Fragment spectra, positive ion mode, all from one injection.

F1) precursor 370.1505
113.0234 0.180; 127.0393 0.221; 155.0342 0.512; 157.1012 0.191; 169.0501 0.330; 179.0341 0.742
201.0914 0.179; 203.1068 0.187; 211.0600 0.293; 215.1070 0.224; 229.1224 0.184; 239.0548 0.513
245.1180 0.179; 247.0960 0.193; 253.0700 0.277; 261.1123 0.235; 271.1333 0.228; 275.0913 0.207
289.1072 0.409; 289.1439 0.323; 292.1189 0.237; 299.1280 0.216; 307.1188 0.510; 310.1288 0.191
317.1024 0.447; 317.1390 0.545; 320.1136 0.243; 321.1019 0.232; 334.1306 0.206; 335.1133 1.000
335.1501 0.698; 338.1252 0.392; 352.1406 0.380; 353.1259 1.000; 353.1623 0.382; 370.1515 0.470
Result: Composition C17H24NO8+; not identified further. (p = 0.99). Elutes at 3.7 min.
Peak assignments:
- 113.0234 C5H5O3+
- 127.0393 C6H7O3+
- 155.0342 C7H7O4+
- 157.1012 C12H13+
- 169.0501 C8H9O4+
- 179.0341 C9H7O4+
- 201.0914 C13H13O2+
- 203.1068 C13H15O2+
- 211.0600 C10H11O5+
- 215.1070 C14H15O2+
- 229.1224 C15H17O2+
- 239.0548 C11H11O6+
- 245.1180 C15H17O3+
- 247.0960 C14H15O4+
- 253.0700 C12H13O6+
- 261.1123 C15H17O4+
- 275.0913 C15H15O5+ (loss of C2H9NO3)
- 289.1072 C16H17O5+ (loss of CH7NO3)
- 292.1189 C15H18NO5+ (loss of C2H6O3)
- 307.1188 C16H19O6+ (loss of CH5NO2)
- 310.1288 C15H20NO6+ (loss of C2H4O2)
- 317.1024 C17H17O6+ (loss of 2 H2O + NH3)
- 320.1136 C16H18NO6+ (loss of CH6O2)
- 335.1133 C17H19O7+ (loss of H2O + NH3)
- 370.1515 C17H24NO8+ precursor

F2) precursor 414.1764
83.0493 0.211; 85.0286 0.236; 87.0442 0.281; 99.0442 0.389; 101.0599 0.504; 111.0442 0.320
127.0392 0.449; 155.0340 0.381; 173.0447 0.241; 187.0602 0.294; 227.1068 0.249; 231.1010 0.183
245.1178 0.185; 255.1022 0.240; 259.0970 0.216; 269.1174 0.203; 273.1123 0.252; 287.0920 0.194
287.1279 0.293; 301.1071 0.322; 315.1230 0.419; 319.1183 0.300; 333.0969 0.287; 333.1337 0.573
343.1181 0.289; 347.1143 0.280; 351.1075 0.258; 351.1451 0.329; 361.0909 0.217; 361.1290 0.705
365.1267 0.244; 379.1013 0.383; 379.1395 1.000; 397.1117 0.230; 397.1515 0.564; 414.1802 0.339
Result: Likely formula C19H24O9 ([M+NH4]+, ion C19H28NO9+). (p = 0.99). Elutes at 3.8 min.
Peak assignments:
- 83.0493 C5H7O+
- 85.0286 C4H5O2+
- 87.0442 C4H7O2+
- 99.0442 C5H7O2+
- 101.0599 C5H9O2+
- 111.0442 C6H7O2+
- 127.0392 C6H7O3+
- 155.0340 C7H7O4+
- 173.0447 C7H9O5+
- 187.0602 C8H11O5+
- 227.1068 C15H15O2+
- 231.1010 C14H15O3+
- 245.1178 C15H17O3+
- 255.1022 C16H15O3+
- 269.1174 C17H17O3+
- 273.1123 C16H17O4+
- 287.0920 C16H15O5+
- 287.1279 C17H19O4+
- 301.1071 C17H17O5+
- 315.1230 C18H19O5+ (loss of CH9NO4)
- 319.1183 C17H19O6+ (loss of C2H9NO3)
- 333.0969 C17H17O7+ (loss of C2H11NO2)
- 333.1337 C18H21O6+ (loss of CH7NO3)
- 343.1181 C19H19O6+ (loss of H9NO3)
- 351.1075 C17H19O8+ (loss of C2H9NO)
- 351.1451 C18H23O7+ (loss of CH5NO2)
- 361.1290 C19H21O7+ (loss of 2 H2O + NH3)
- 379.1395 C19H23O8+ (loss of H2O + NH3)
- 414.1802 C19H28NO9+ precursor

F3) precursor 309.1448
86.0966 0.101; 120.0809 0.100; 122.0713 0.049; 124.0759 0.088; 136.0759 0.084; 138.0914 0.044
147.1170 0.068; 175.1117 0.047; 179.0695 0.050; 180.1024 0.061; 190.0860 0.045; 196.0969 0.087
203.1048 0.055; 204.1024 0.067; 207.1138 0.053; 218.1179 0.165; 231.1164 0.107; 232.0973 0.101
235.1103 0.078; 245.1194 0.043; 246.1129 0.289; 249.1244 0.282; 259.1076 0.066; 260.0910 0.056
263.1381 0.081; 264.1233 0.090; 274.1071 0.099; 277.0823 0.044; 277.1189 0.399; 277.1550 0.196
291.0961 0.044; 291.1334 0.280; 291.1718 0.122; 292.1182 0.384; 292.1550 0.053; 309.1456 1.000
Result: Composition C15H21N2O5+; not identified further. (p = 0.99). Elutes at 3.7 min.
Peak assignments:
- 86.0966 C5H12N+
- 120.0809 C8H10N+
- 124.0759 C7H10NO+
- 136.0759 C8H10NO+
- 138.0914 C8H12NO+
- 147.1170 C11H15+
- 175.1117 C12H15O+
- 180.1024 C10H14NO2+
- 190.0860 C11H12NO2+
- 196.0969 C10H14NO3+
- 204.1024 C12H14NO2+
- 207.1138 C11H15N2O2+
- 218.1179 C13H16NO2+ (loss of C2H5NO3)
- 232.0973 C13H14NO3+ (loss of C2H7NO2)
- 246.1129 C14H16NO3+ (loss of CH5NO2)
- 249.1244 C13H17N2O3+ (loss of C2H4O2)
- 259.1076 C14H15N2O3+ (loss of CH6O2)
- 264.1233 C14H18NO4+ (loss of CH3NO)
- 274.1071 C15H16NO4+ (loss of H2O + NH3)
- 277.1189 C14H17N2O4+ (loss of CH4O)
- 291.1334 C15H19N2O4+ (loss of H2O)
- 292.1182 C15H18NO5+ (loss of NH3)
- 309.1456 C15H21N2O5+ precursor

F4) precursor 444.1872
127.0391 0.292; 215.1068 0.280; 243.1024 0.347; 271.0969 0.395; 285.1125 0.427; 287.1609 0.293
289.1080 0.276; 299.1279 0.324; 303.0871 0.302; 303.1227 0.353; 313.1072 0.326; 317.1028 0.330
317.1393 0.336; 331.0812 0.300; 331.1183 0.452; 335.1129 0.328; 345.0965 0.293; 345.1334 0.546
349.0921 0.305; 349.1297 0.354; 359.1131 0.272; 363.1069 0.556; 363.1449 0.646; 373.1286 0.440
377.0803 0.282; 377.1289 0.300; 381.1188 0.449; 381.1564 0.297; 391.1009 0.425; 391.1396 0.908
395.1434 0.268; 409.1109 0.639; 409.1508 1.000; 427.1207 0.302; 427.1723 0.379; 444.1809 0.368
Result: Composition C20H30NO10+; not identified further. (p = 0.99). Elutes at 3.7 min.
Peak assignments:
- 127.0391 C6H7O3+
- 215.1068 C14H15O2+
- 243.1024 C15H15O3+
- 285.1125 C17H17O4+
- 299.1279 C18H19O4+
- 303.1227 C17H19O5+
- 313.1072 C18H17O5+
- 317.1028 C17H17O6+
- 317.1393 C18H21O5+
- 331.0812 C17H15O7+
- 331.1183 C18H19O6+
- 335.1129 C17H19O7+
- 345.0965 C18H17O7+ (loss of C2H13NO3)
- 345.1334 C19H21O6+ (loss of CH9NO4)
- 349.0921 C17H17O8+ (loss of C3H13NO2)
- 359.1131 C19H19O7+ (loss of CH11NO3)
- 363.1069 C18H19O8+ (loss of C2H11NO2)
- 363.1449 C19H23O7+ (loss of CH7NO3)
- 373.1286 C20H21O7+ (loss of H9NO3)
- 381.1188 C18H21O9+ (loss of C2H9NO)
- 391.1396 C20H23O8+ (loss of 2 H2O + NH3)
- 409.1508 C20H25O9+ (loss of H2O + NH3)

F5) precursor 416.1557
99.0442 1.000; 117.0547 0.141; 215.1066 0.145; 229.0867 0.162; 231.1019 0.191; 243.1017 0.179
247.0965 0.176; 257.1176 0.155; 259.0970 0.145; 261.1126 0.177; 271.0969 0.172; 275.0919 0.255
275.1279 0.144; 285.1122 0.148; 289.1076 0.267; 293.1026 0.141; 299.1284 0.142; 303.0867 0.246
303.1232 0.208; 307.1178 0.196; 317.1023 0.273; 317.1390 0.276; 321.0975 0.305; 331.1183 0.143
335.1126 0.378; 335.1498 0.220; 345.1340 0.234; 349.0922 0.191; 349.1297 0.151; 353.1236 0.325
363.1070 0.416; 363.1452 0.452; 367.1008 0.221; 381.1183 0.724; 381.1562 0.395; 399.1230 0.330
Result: Likely formula C18H22O10 ([M+NH4]+, ion C18H26NO10+). (p = 0.94). Elutes at 3.7 min.
Peak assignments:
- 99.0442 C5H7O2+
- 117.0547 C5H9O3+
- 215.1066 C14H15O2+
- 231.1019 C14H15O3+
- 243.1017 C15H15O3+
- 247.0965 C14H15O4+
- 257.1176 C16H17O3+
- 259.0970 C15H15O4+
- 261.1126 C15H17O4+
- 271.0969 C16H15O4+
- 275.0919 C15H15O5+
- 275.1279 C16H19O4+
- 285.1122 C17H17O4+
- 289.1076 C16H17O5+
- 293.1026 C15H17O6+
- 303.0867 C16H15O6+
- 303.1232 C17H19O5+
- 307.1178 C16H19O6+
- 317.1023 C17H17O6+ (loss of CH9NO4)
- 321.0975 C16H17O7+ (loss of C2H9NO3)
- 335.1126 C17H19O7+ (loss of CH7NO3)
- 349.0922 C17H17O8+ (loss of CH9NO2)
- 353.1236 C17H21O8+ (loss of CH5NO2)
- 363.1070 C18H19O8+ (loss of 2 H2O + NH3)
- 381.1183 C18H21O9+ (loss of H2O + NH3)

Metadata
Source given for the study: Ocean Environmental Samples
MS platform: Q Exactive
Study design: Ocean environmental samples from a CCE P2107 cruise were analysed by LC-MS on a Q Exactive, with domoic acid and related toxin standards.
Setting: ocean, CCE P2107 cruise
Method: Q Exactive
Title: 220420 CCEP2107JA EnvMetabOrbi
Accession: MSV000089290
